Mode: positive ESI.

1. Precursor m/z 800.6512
184.074 / 100; 88.113 / 27 "C5H14N+"; 86.097 / 17 "C5H12N+"; 125.000 / 10 "C2H6O4P+"; 800.656 / 10 "C46H91NO7P+ (precursor)"; 185.077 / 4; 403.314 / 3; 60.082 / 3; 367.335 / 2; 95.086 / 2; 109.102 / 2; 369.351 / 2; 104.108 / 2; 81.071 / 1; 59.061 / 1; 399.362 / 1; 277.216 / 1; 69.071 / 1; 147.117 / 1
Annotation?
Lipid: PC O-38:2 (C46H90NO7P, [M+H]+). RT 653 s.

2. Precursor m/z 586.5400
313.274 / 100 "C19H37O3+"; 551.504 / 94 "C35H67O4+ (H2O + NH3 lost)"; 57.071 / 34 "C4H9+"; 71.086 / 32 "C5H11+"; 95.086 / 26 "C7H11+"; 552.508 / 25; 85.102 / 20 "C6H13+"; 81.071 / 18 "C6H9+"; 83.086 / 16 "C6H11+"; 109.102 / 12 "C8H13+"; 314.277 / 12; 69.071 / 10 "C5H9+"; 67.055 / 9 "C5H7+"; 97.102 / 7 "C7H13+"; 239.237 / 7 "C16H31O+"; 123.117 / 7 "C9H15+"; 57.034 / 5 "C3H5O+"; 257.248 / 3; 55.055 / 3; 89.060 / 2; 285.243 / 2; 341.305 / 2; 137.133 / 2; 91.929 / 1
Annotation?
DG 16:0_16:0, C35H68O5, [M+NH4]+; diacylglycerol by its class-specific fragments. RT 654 s.

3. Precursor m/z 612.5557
577.520 / 100 "C37H69O4+ (H2O + NH3 lost)"; 313.274 / 78 "C19H37O3+"; 339.290 / 68 "C21H39O3+"; 95.086 / 42 "C7H11+"; 81.071 / 33 "C6H9+"; 71.086 / 31 "C5H11+"; 69.071 / 30 "C5H9+"; 578.524 / 28; 83.086 / 28 "C6H11+"; 57.071 / 26 "C4H9+"; 109.102 / 24 "C8H13+"; 97.102 / 20 "C7H13+"; 85.102 / 19 "C6H13+"; 67.055 / 19 "C5H7+"; 121.101 / 12 "C9H13+"; 135.117 / 11 "C10H15+"; 340.293 / 11; 314.277 / 9; 123.117 / 8 "C9H15+"; 93.071 / 8 "C7H9+"; 57.034 / 7 "C3H5O+"; 369.351 / 7; 55.055 / 7 "C4H7+"; 111.117 / 6 "C8H15+"; 107.086 / 6 "C8H11+"; 265.253 / 6 "C18H33O+"; 79.055 / 6 "C6H7+"; 149.133 / 5 "C11H17+"
What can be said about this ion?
Level 3: DG 16:0_18:1 | C37H70O5 | [M+NH4]+. RT 655 s.

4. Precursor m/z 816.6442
184.074 / 100; 86.097 / 18 "C5H12N+"; 185.077 / 14; 125.000 / 10 "C2H6O4P+"; 88.113 / 10 "C5H14N+"; 186.079 / 6; 816.647 / 5 "C46H91NO8P+ (precursor)"; 60.082 / 3; 59.061 / 3; 87.100 / 3; 399.363 / 1; 104.107 / 1; 367.333 / 1
What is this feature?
[M+H]+ of PC 38:1, C46H90NO8P (rule-based lipid annotation). RT 656 s.

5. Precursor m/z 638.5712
59.061 / 100; 339.290 / 56 "C21H39O3+"; 603.536 / 33 "C39H71O4+ (H2O + NH3 lost)"; 69.071 / 15 "C5H9+"; 95.086 / 14 "C7H11+"; 81.071 / 12 "C6H9+"; 83.086 / 12 "C6H11+"; 67.055 / 9 "C5H7+"; 121.102 / 9 "C9H13+"; 97.102 / 9 "C7H13+"; 604.540 / 8; 340.293 / 8; 135.117 / 7 "C10H15+"; 109.102 / 7 "C8H13+"; 93.071 / 6 "C7H9+"; 111.117 / 4 "C8H15+"; 107.086 / 4; 55.055 / 4; 71.086 / 3; 57.071 / 3; 265.253 / 3; 79.055 / 3; 149.133 / 3; 123.117 / 2; 57.034 / 2; 97.065 / 2; 247.243 / 2; 85.102 / 2
Best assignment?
[M+NH4]+ of DG 18:1_18:1, C39H72O5 (rule-based lipid annotation). RT 658 s.

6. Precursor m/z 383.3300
383.331 / 100 "C27H43O+ (precursor)"; 81.071 / 30 "C6H9+"; 95.086 / 9 "C7H11+"; 107.050 / 6 "C7H7O+"; 109.102 / 4 "C8H13+"; 93.071 / 4 "C7H9+"; 107.086 / 4 "C8H11+"; 157.101 / 4 "C12H13+"; 135.117 / 3 "C10H15+"; 83.086 / 3 "C6H11+"; 67.055 / 3 "C5H7+"; 79.055 / 3 "C6H7+"; 69.071 / 2 "C5H9+"; 121.102 / 2 "C9H13+"; 147.117 / 2 "C11H15+"; 71.086 / 2 "C5H11+"; 149.133 / 2 "C11H17+"; 103.076 / 2; 163.148 / 2 "C12H19+"; 123.117 / 2 "C9H15+"; 365.320 / 2 "C27H41+ (H2O lost)"; 59.061 / 2; 133.102 / 2 "C10H13+"; 159.117 / 2 "C12H15+"; 161.132 / 1 "C12H17+"; 105.070 / 1 "C8H9+"; 57.071 / 1 "C4H9+"; 175.112 / 1 "C12H15O+"
What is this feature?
The ion is C27H43O+. Class: Steroids and steroid derivatives. (p = 1.00). RT 662 s.

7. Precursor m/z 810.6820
264.269 / 100 "C18H34N+"; 630.620 / 13 "C42H80NO2+"; 792.672 / 13 "C48H90NO7+ (H2O lost)"; 265.272 / 10; 252.269 / 9 "C17H34N+"; 282.280 / 9 "C18H36NO+"; 59.061 / 8; 82.066 / 7 "C5H8N+"; 184.074 / 5; 793.674 / 5; 612.609 / 4 "C42H78NO+"; 631.622 / 4; 95.086 / 4; 81.071 / 4; 67.055 / 3; 83.086 / 2; 93.071 / 2; 109.102 / 2; 79.055 / 2; 69.071 / 2; 135.117 / 2; 613.612 / 2; 369.351 / 2; 96.081 / 2; 367.334 / 2; 107.086 / 1; 74.097 / 1; 97.102 / 1
Best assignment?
Fragments are those of a hexosylceramide. Mass fits HexCer 18:1;O2/24:1, C48H91NO8, as [M+H]+. RT 662 s.

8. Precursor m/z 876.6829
184.074 / 100; 86.097 / 19 "C5H12N+"; 876.685 / 12 "C52H95NO7P+ (precursor)"; 125.000 / 11 "C2H6O4P+"; 88.113 / 8 "C5H14N+"; 185.078 / 3; 104.107 / 2; 81.071 / 2; 95.086 / 2; 71.074 / 1; 109.101 / 1; 367.337 / 1; 71.086 / 1; 89.116 / 1
Identity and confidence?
ether phosphatidylcholine; PC O-44:6; C52H94NO7P; [M+H]+. RT 667 s.

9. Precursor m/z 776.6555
184.074 / 100; 59.061 / 60; 86.097 / 13 "C5H12N+"; 776.655 / 12 "C44H91NO7P+ (precursor)"; 125.000 / 9 "C2H6O4P+"; 369.350 / 5; 185.077 / 4; 81.071 / 4; 367.337 / 4; 60.082 / 3; 95.086 / 3; 147.117 / 3; 370.355 / 3; 83.086 / 2; 109.102 / 2; 135.117 / 2; 741.553 / 2; 159.116 / 2; 121.101 / 2; 161.133 / 2; 385.347 / 2; 386.350 / 2; 60.065 / 1; 368.343 / 1; 405.309 / 1
Identity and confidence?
ether phosphatidylcholine; PC O-36:0; C44H90NO7P; [M+H]+. RT 670 s.

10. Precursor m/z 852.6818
184.074 / 100; 86.097 / 17 "C5H12N+"; 852.686 / 12 "C50H95NO7P+ (precursor)"; 125.000 / 10 "C2H6O4P+"; 367.336 / 7 "C27H43+"; 88.113 / 6 "C5H14N+"; 385.346 / 4 "C27H45O+"; 95.086 / 4; 60.082 / 3; 81.071 / 3; 403.312 / 3; 185.077 / 3; 277.216 / 2; 368.340 / 2; 159.117 / 2; 104.107 / 2; 109.102 / 2; 69.071 / 2; 107.086 / 2; 835.645 / 2; 383.194 / 2; 93.070 / 2; 121.102 / 2; 105.071 / 1; 67.055 / 1; 133.101 / 1; 147.117 / 1; 71.086 / 1
Best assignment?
Level 3: PC O-42:4 | C50H94NO7P | [M+H]+. RT 671 s.

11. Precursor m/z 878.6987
184.074 / 100; 86.097 / 21 "C5H12N+"; 125.000 / 10 "C2H6O4P+"; 81.071 / 8 "C6H9+"; 95.086 / 8 "C7H11+"; 385.347 / 7 "C27H45O+"; 367.337 / 7 "C27H43+"; 88.113 / 6 "C5H14N+"; 67.055 / 5 "C5H7+"; 83.087 / 4 "C6H11+"; 69.071 / 4 "C5H9+"; 121.102 / 4; 109.102 / 4; 105.071 / 4; 368.341 / 4; 79.055 / 4; 93.071 / 3; 159.118 / 3; 145.102 / 2; 135.118 / 2; 119.086 / 2; 107.086 / 2; 173.133 / 2; 91.055 / 2; 185.078 / 2; 842.627 / 1; 147.118 / 1; 74.097 / 1
Which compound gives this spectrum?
[M+H]+ of PC O-44:5, C52H96NO7P (rule-based lipid annotation). RT 676 s.

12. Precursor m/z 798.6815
264.269 / 100 "C18H34N+"; 102.128 / 21 "C6H16N+"; 780.671 / 19 "C47H90NO7+ (H2O lost)"; 59.061 / 18; 618.619 / 15 "C41H80NO2+"; 265.273 / 10; 252.269 / 9 "C17H34N+"; 282.280 / 9 "C18H36NO+"; 184.074 / 9; 250.253 / 8 "C17H32N+"; 369.352 / 8 "C27H45+"; 82.066 / 7 "C5H8N+"; 781.680 / 6; 600.609 / 5 "C41H78NO+"; 81.071 / 5 "C6H9+"; 95.086 / 5 "C7H11+"; 619.622 / 5; 67.055 / 4; 88.113 / 4; 147.117 / 3; 71.061 / 3; 74.097 / 3; 109.102 / 3; 83.086 / 2; 93.070 / 2; 69.071 / 2; 135.117 / 2; 161.133 / 2
What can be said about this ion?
Head-group and chain ions give hexosylceramide: HexCer 18:1;O2/23:0, C47H91NO8, [M+H]+. RT 676 s.

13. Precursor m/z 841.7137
184.074 / 100; 86.097 / 17 "C5H12N+"; 59.061 / 11 "C2H7N2+"; 125.000 / 9 "C2H6O4P+"; 841.714 / 4 "C49H98N2O6P+ (precursor)"; 60.082 / 3; 185.077 / 3; 399.363 / 3; 104.107 / 2; 88.113 / 1; 367.335 / 1
Identity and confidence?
[M+H]+ of SM 44:2;O2, C49H97N2O6P (rule-based lipid annotation). RT 678 s.

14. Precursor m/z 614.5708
579.535 / 100 "C37H71O4+ (H2O + NH3 lost)"; 313.274 / 44 "C19H37O3+"; 341.305 / 41 "C21H41O3+"; 71.086 / 36 "C5H11+"; 95.086 / 28 "C7H11+"; 57.071 / 27 "C4H9+"; 85.102 / 25 "C6H13+"; 580.539 / 24; 81.071 / 18 "C6H9+"; 83.086 / 14 "C6H11+"; 109.102 / 13 "C8H13+"; 97.102 / 11 "C7H13+"; 69.071 / 8 "C5H9+"; 67.055 / 8 "C5H7+"; 123.117 / 8 "C9H15+"; 314.278 / 4; 342.309 / 4; 111.117 / 4; 57.034 / 4; 239.237 / 4; 137.133 / 3; 55.055 / 2; 103.076 / 2; 257.248 / 2; 125.133 / 2; 99.118 / 1; 151.149 / 1
What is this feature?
DG 16:0_18:0, C37H72O5, [M+NH4]+; diacylglycerol by its class-specific fragments. RT 679 s.

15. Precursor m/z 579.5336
579.536 / 100 "C37H71O4+ (precursor)"; 71.086 / 39 "C5H11+"; 57.071 / 35 "C4H9+"; 95.086 / 31 "C7H11+"; 85.102 / 23 "C6H13+"; 81.071 / 22 "C6H9+"; 109.102 / 15 "C8H13+"; 83.086 / 15 "C6H11+"; 67.055 / 14 "C5H7+"; 97.102 / 11 "C7H13+"; 69.071 / 11 "C5H9+"; 123.117 / 6 "C9H15+"; 55.055 / 4 "C4H7+"; 267.270 / 3 "C18H35O+"; 137.133 / 3 "C10H17+"; 239.238 / 2 "C16H31O+"; 111.117 / 2 "C8H15+"; 82.074 / 1; 86.105 / 1; 257.842 / 1; 249.258 / 1; 451.838 / 1; 96.089 / 1
Identity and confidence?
The ion is C37H71O4+. Class: Glycerolipids. (p = 1.00). RT 679 s.

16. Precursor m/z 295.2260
71.086 / 100 "C5H11+"; 277.216 / 87 "C18H29O2+ (H2O lost)"; 99.081 / 78 "C6H11O+"; 151.112 / 77 "C10H15O+"; 93.071 / 40 "C7H9+"; 163.112 / 39 "C11H15O+"; 179.143 / 33 "C12H19O+"; 67.055 / 31 "C5H7+"; 81.071 / 31 "C6H9+"; 161.133 / 30 "C12H17+"; 79.055 / 26 "C6H7+"; 95.086 / 25 "C7H11+"; 135.117 / 21 "C10H15+"; 121.102 / 20 "C9H13+"; 107.086 / 19 "C8H11+"; 105.070 / 18 "C8H9+"; 91.055 / 17 "C7H7+"; 83.086 / 15 "C6H11+"; 109.102 / 14 "C8H13+"; 278.220 / 14; 119.086 / 13 "C9H11+"; 69.071 / 13 "C5H9+"; 145.101 / 13 "C11H13+"; 133.101 / 13 "C10H13+"; 241.195 / 13 "C18H25+ (3 H2O lost)"; 147.117 / 12 "C11H15+"; 259.206 / 12 "C18H27O+ (2 H2O lost)"; 149.133 / 11 "C11H17+"
What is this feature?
The ion is C18H31O3+. (p = 1.00). RT 682 s.

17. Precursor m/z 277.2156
277.216 / 100 "C18H29O2+ (precursor)"; 93.070 / 53 "C7H9+"; 71.086 / 38 "C5H11+"; 79.055 / 35 "C6H7+"; 163.112 / 34 "C11H15O+"; 99.081 / 29 "C6H11O+"; 81.071 / 29 "C6H9+"; 107.086 / 27 "C8H11+"; 151.112 / 24 "C10H15O+"; 135.117 / 24 "C10H15+"; 67.055 / 22 "C5H7+"; 95.086 / 22 "C7H11+"; 121.102 / 21 "C9H13+"; 91.055 / 17 "C7H7+"; 147.117 / 16 "C11H15+"; 161.133 / 16 "C12H17+"; 149.133 / 14 "C11H17+"; 105.070 / 14 "C8H9+"; 69.071 / 14 "C5H9+"; 133.102 / 13 "C10H13+"; 145.101 / 12 "C11H13+"; 119.086 / 11 "C9H11+"; 259.206 / 11 "C18H27O+ (H2O lost)"; 109.102 / 11 "C8H13+"; 163.148 / 9 "C12H19+"; 95.050 / 8 "C6H7O+"; 83.086 / 8 "C6H11+"; 241.195 / 8 "C18H25+ (2 H2O lost)"
Annotation?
The ion is C18H29O2+. (p = 1.00) Possibly an in-source product of scan 16. RT 683 s.

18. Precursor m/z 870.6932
184.074 / 100; 86.097 / 18 "C5H12N+"; 125.000 / 10 "C2H6O4P+"; 870.694 / 10 "C50H97NO8P+ (precursor)"; 74.097 / 5 "C4H12N+"; 185.077 / 4; 851.664 / 2; 104.108 / 2; 852.659 / 2; 95.086 / 2; 71.074 / 1; 81.071 / 1; 88.113 / 1
Which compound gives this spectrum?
Level 3: PC 42:2 | C50H96NO8P | [M+H]+. Only the total of carbons and double bonds is known. RT 684 s.

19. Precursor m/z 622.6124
264.269 / 100 "C18H34N+"; 604.603 / 25 "C40H78NO2+ (H2O lost)"; 265.272 / 11; 369.352 / 11; 282.279 / 10 "C18H36NO+"; 82.066 / 10 "C5H8N+"; 252.269 / 8 "C17H34N+"; 605.607 / 8; 236.238 / 6 "C16H30N+"; 95.086 / 5 "C7H11+"; 586.591 / 5 "C40H76NO+ (2 H2O lost)"; 81.071 / 4 "C6H9+"; 109.102 / 4; 67.055 / 3; 147.117 / 3; 135.117 / 3; 93.071 / 3; 79.055 / 2; 83.086 / 2; 121.102 / 2; 96.081 / 2; 69.071 / 2; 161.133 / 2; 107.086 / 2; 97.102 / 2; 56.050 / 2; 340.357 / 2; 57.071 / 2
Best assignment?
[M+H]+ of Cer 18:1;O2/22:0, C40H79NO3 (rule-based lipid annotation). RT 686 s.

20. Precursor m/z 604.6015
264.269 / 100 "C18H34N+"; 604.604 / 23 "C40H78NO2+ (precursor)"; 282.280 / 11 "C18H36NO+"; 265.272 / 10; 82.066 / 10 "C5H8N+"; 252.269 / 9 "C17H34N+"; 236.237 / 8 "C16H30N+"; 586.592 / 5 "C40H76NO+ (H2O lost)"; 95.086 / 3; 81.071 / 3; 93.070 / 2; 67.055 / 2; 96.081 / 2; 56.050 / 2; 79.055 / 2; 69.071 / 2; 340.357 / 2; 369.352 / 2; 121.102 / 2; 135.117 / 1; 83.086 / 1; 574.592 / 1; 107.086 / 1; 109.101 / 1; 283.283 / 1; 250.253 / 1; 60.045 / 1; 57.071 / 1
Which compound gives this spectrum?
The ion is C40H78NO2+. Class: Sphingolipids. (p = 1.00). RT 686 s.

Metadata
Sample origin: Homo sapiens
Study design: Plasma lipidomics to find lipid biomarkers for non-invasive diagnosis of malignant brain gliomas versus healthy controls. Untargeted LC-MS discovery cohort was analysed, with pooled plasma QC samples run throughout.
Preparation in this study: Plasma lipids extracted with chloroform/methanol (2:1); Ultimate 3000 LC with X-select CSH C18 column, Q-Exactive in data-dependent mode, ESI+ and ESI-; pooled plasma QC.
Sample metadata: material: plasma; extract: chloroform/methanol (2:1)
Title: Metabolic detection of malignant brain gliomas through lipidomic analysis
Keywords: Malignant brain gliomas, Lipidomics
